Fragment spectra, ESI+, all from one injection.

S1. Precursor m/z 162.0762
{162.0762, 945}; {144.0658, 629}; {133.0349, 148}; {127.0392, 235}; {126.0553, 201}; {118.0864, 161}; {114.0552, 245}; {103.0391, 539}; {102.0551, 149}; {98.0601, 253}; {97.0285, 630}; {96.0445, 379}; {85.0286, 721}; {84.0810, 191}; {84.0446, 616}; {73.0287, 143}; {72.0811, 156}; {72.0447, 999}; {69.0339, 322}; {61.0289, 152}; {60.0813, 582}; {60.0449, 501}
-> Ion formula C6H12NO4+; adduct and structure open. Confidence 1.00. It comes off at 0.2 min.
Assigned peaks: 60.0449 C2H6NO+; 60.0813 C3H10N+; 61.0289 C2H5O2+; 69.0339 C4H5O+ loss of C2H7NO3; 72.0447 C3H6NO+ loss of C3H6O3; 72.0811 C4H10N+ loss of C2H2O4; 73.0287 C3H5O2+ loss of C3H7NO2; 84.0446 C4H6NO+ loss of C2H6O3; 84.0810 C5H10N+ loss of CH2O4; 85.0286 C4H5O2+ loss of C2H7NO2; 96.0445 C5H6NO+ loss of CH6O3; 97.0285 C5H5O2+ loss of CH7NO2; 98.0601 C5H8NO+ loss of CH2O2 + H2O; 102.0551 C4H8NO2+ loss of C2H4O2; 103.0391 C4H7O3+ loss of C2H5NO; 114.0552 C5H8NO2+ loss of CH4O2; 118.0864 C5H12NO2+ loss of CO2; 126.0553 C6H8NO2+ loss of 2 H2O; 127.0392 C6H7O3+ loss of H2O + NH3; 144.0658 C6H10NO3+ loss of H2O; 162.0762 C6H12NO4+ precursor

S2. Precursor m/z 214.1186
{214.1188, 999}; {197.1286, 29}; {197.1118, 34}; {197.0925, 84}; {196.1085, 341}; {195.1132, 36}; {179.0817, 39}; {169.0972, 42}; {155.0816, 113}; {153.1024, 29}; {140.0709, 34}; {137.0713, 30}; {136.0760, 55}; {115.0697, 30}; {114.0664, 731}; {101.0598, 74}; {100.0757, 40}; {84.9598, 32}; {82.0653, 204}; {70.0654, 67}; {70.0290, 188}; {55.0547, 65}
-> Ion formula C9H16N3O3+; adduct and structure open. Confidence 0.98. It comes off at 0.3 min.
Assigned peaks: 55.0547 C4H7+; 70.0290 C3H4NO+; 70.0654 C4H8N+; 82.0653 C5H8N+; 100.0757 C5H10NO+; 101.0598 C5H9O2+; 114.0664 C4H8N3O+; 136.0760 C8H10NO+ loss of CH6N2O2; 137.0713 C7H9N2O+ loss of C2H7NO2; 140.0709 C7H10NO2+ loss of C2H6N2O; 155.0816 C7H11N2O2+ loss of C2H5NO; 169.0972 C8H13N2O2+ loss of CH3NO; 179.0817 C9H11N2O2+ loss of H2O + NH3; 196.1085 C9H14N3O2+ loss of H2O; 197.0925 C9H13N2O3+ loss of NH3; 214.1188 C9H16N3O3+ precursor

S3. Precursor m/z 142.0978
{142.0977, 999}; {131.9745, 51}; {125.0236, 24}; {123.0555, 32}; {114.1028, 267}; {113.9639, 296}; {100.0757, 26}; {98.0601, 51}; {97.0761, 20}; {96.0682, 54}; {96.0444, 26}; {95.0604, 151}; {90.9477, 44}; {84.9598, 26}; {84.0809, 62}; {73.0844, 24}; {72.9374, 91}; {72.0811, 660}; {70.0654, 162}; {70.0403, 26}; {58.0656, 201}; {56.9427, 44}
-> Ion formula C6H12N3O+; adduct and structure open. Confidence 0.95. It comes off at 0.4 min.
Assigned peaks: 58.0656 C3H8N+ loss of C3H4N2O; 70.0654 C4H8N+ loss of C2H4N2O; 72.0811 C4H10N+ loss of C2H2N2O; 84.0809 C5H10N+ loss of CH2N2O; 95.0604 C5H7N2+ loss of CH5NO; 98.0601 C5H8NO+ loss of CH4N2; 114.1028 C5H12N3+ loss of CO; 142.0977 C6H12N3O+ precursor
Structure candidates for C6H11N3O [M+H]+, most likely first: 0.31 2-imino-1,5,5-trimethylimidazolidin-4-one, CN1C(=N)NC(=O)C1(C)C; 0.69 not listed

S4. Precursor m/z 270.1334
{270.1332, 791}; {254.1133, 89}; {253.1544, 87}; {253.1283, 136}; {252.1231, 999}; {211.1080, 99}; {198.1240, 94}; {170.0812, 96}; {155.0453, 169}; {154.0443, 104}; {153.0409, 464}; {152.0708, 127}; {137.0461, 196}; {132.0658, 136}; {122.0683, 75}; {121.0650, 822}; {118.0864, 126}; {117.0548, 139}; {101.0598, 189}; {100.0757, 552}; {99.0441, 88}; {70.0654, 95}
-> Tentative composition C13H20NO5+. This ion alone may not settle the call. Confidence 0.76. It comes off at 0.4 min.
Assigned peaks: 70.0654 C4H8N+; 99.0441 C5H7O2+; 100.0757 C5H10NO+; 101.0598 C5H9O2+; 117.0548 C5H9O3+; 118.0864 C5H12NO2+; 121.0650 C8H9O+; 132.0658 C5H10NO3+; 152.0708 C8H10NO2+; 170.0812 C8H12NO3+; 252.1231 C13H18NO4+ loss of H2O; 270.1332 C13H20NO5+ precursor

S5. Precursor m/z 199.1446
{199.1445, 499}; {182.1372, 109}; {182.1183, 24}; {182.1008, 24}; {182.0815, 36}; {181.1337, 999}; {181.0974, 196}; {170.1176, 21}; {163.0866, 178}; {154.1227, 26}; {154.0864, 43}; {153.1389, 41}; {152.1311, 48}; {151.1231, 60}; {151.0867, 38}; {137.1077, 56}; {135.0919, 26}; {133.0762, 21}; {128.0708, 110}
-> Tentative composition C10H19N2O2+. Confidence 0.74. It comes off at 0.4 min.
Assigned peaks: 128.0708 C6H10NO2+ loss of C4H9N; 137.1077 C8H13N2+ loss of C2H6O2; 151.1231 C9H15N2+ loss of CH4O2; 153.1389 C9H17N2+ loss of CH2O2; 154.0864 C8H12NO2+ loss of C2H7N; 181.1337 C10H17N2O+ loss of H2O; 199.1445 C10H19N2O2+ precursor

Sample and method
Species: Homo sapiens
Instrument: Q Exactive
Study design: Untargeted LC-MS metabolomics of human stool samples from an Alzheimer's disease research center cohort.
Material: stool
Study: U19 Stanford ADRC Samples
